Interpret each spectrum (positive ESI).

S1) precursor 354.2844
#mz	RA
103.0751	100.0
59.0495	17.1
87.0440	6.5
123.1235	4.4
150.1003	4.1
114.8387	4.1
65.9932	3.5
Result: Likely formula C17H36O6 ([M+NH4]+, ion C17H40NO6+). Likely class: Organooxygen compounds. Confidence 0.92. Elutes at 5.7 min.
Ranked candidates for C17H36O6 [M+NH4]+: CCCCOCCOCCOCOCCOCCOCCCC 0.42; other 0.58
Peaks: 59.0495 C3H7O+; 87.0440 C4H7O2+; 103.0751 C5H11O2+

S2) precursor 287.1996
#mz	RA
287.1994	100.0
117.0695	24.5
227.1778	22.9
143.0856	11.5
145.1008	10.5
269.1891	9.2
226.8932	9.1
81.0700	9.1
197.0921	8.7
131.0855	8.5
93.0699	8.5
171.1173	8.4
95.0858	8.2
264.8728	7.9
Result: Composition C19H27O2+; not identified further. Confidence 0.99. Elutes at 5.8 min.
Peaks: 81.0700 C6H9+; 93.0699 C7H9+; 95.0858 C7H11+; 117.0695 C9H9+; 131.0855 C10H11+; 143.0856 C11H11+; 145.1008 C11H13+; 171.1173 C13H15+; 269.1891 C19H25O+; 287.1994 C19H27O2+ precursor

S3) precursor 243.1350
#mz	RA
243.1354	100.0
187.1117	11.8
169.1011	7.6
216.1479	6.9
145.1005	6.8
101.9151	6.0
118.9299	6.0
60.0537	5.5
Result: Composition C14H20NaO2+; not identified further. Another ion of the same compound would help confirm this. Confidence 0.97. Elutes at 6.1 min.
Peaks: 145.1005 C11H13+; 169.1011 C13H13+; 187.1117 C13H15O+; 243.1354 C14H20NaO2+ precursor

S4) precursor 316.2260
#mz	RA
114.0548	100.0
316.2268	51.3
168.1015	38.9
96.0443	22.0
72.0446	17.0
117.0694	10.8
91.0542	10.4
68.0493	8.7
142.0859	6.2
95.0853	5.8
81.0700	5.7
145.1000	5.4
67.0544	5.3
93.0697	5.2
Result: Tentative composition C20H30NO2+. Confidence 0.76. Elutes at 6.2 min.
Peaks: 67.0544 C5H7+; 68.0493 C4H6N+; 72.0446 C3H6NO+; 81.0700 C6H9+; 91.0542 C7H7+; 93.0697 C7H9+; 95.0853 C7H11+; 96.0443 C5H6NO+; 114.0548 C5H8NO2+; 117.0694 C9H9+; 142.0859 C7H12NO2+; 145.1000 C11H13+; 168.1015 C9H14NO2+; 316.2268 C20H30NO2+ precursor

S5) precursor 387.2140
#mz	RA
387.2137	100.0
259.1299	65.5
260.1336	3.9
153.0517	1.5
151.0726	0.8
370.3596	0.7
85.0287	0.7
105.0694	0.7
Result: Likely formula C21H32O5 ([M+Na]+, ion C21H32NaO5+). Confidence 0.95. Elutes at 6.2 min.
Peaks: 259.1299 C14H20NaO3+; 387.2137 C21H32NaO5+ precursor

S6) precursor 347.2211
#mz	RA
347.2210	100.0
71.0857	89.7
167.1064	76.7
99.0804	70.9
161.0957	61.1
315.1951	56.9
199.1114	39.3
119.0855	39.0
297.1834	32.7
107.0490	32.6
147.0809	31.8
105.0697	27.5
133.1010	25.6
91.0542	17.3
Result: Composition C21H31O4+; not identified further. Confidence 1.00. Elutes at 6.3 min.
Peaks: 71.0857 C5H11+; 91.0542 C7H7+; 99.0804 C6H11O+; 105.0697 C8H9+; 107.0490 C7H7O+; 119.0855 C9H11+; 133.1010 C10H13+; 147.0809 C10H11O+; 161.0957 C11H13O+; 167.1064 C10H15O2+; 199.1114 C14H15O+; 297.1834 C20H25O2+; 315.1951 C20H27O3+; 347.2210 C21H31O4+ precursor

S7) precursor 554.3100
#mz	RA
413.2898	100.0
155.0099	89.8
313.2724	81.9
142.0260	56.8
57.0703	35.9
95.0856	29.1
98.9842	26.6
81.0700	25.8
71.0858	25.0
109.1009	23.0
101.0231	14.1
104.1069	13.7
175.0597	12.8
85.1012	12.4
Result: Composition C25H49NO10P+; not identified further. Likely class: Glycerophospholipids. Confidence 1.00. Elutes at 6.4 min.
Peaks: 57.0703 C4H9+; 71.0858 C5H11+; 81.0700 C6H9+; 85.1012 C6H13+; 95.0856 C7H11+; 98.9842 H4O4P+; 101.0231 C4H5O3+; 104.1069 C5H14NO+; 109.1009 C8H13+; 142.0260 C2H9NO4P+; 155.0099 C3H8O5P+; 175.0597 C7H11O5+; 313.2724 C19H37O3+; 413.2898 C23H41O6+

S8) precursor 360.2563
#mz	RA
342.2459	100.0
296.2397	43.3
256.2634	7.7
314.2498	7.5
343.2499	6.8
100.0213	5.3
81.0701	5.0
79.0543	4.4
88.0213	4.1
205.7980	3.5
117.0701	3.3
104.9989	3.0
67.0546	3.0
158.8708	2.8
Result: Likely formula C19H37NO3S ([M+H]+, ion C19H38NO3S+). Likely class: Carboxylic acids and derivatives. Confidence 0.92. Elutes at 6.5 min.
Peaks: 79.0543 C6H7+; 81.0701 C6H9+; 88.0213 C3H6NS+; 100.0213 C4H6NS+; 256.2634 C16H34NO+; 296.2397 C18H34NS+; 314.2498 C18H36NOS+; 342.2459 C19H36NO2S+

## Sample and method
Organism or sample type: Mus musculus
MS platform: Q Exactive
Preparation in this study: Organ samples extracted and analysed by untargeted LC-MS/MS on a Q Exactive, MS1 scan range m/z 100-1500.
Sample: sex: female
Data set: ABX 3D Mouse Plates 22-28
Keywords: 3DMouse
